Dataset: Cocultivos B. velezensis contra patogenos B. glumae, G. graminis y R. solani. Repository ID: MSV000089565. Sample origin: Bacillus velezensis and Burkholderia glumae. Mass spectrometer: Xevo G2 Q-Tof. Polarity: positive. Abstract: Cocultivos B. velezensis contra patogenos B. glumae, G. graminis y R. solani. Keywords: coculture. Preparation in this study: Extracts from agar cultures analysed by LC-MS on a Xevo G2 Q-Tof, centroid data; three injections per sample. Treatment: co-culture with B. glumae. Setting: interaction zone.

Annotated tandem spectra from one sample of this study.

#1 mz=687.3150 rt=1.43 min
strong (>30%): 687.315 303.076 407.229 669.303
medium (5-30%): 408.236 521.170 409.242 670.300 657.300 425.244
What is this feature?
Formula C36H44F2N2O9 ([M+H]+), rings plus double bonds: 15. No structure assigned.
Annotated peaks: 407.229 C19H35O9+; 425.244 C26H31F2N2O+; 521.170 C28H27NO9+•; 657.300 C35H43F2N2O8+; 669.303 C36H43F2N2O8+; 687.315 C36H45F2N2O9+ precursor

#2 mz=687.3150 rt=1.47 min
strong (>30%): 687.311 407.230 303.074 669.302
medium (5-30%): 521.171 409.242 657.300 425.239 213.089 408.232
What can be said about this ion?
Formula only (level 4): C37H45F3N2O5S, [M+H]+.
Annotated peaks: 303.074 C19H9F2N2+; 425.239 C23H37O5S+; 521.171 C29H28FNO5S+•; 657.300 C36H44F3N2O4S+; 669.302 C37H44F3N2O4S+; 687.311 C37H46F3N2O5S+ precursor

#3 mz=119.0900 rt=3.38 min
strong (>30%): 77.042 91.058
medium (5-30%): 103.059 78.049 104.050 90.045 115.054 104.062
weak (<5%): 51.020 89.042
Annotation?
C6H15S+; most likely C6H14S as [M+H]+. No structure assigned. Estimated probability 0.96.
Ranked candidates for C6H14S [M+H]+: 1,1-dimethylthiolane, CS1(C)CCCC1 (0.10); C=CCS(C)(C)C (0.06); Propyl sulfide, CCCSCCC (0.06); CS(C)(C)C1CC1 (0.04); none of these (0.74)
Annotated peaks: 77.042 C3H9S+; 91.058 C4H11S+; 103.059 C5H11S+

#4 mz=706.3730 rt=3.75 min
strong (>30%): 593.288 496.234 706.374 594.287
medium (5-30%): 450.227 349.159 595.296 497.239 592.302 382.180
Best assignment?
Best formula C41H45F2N7O2 as [M+H]+; not identified further.
Annotated peaks: 349.159 C19H18FN6+; 496.234 C30H28F2N5+; 592.302 C35H36F2N7+; 594.287 C36H36F2N4O2+•; 706.374 C41H46F2N7O2+ precursor
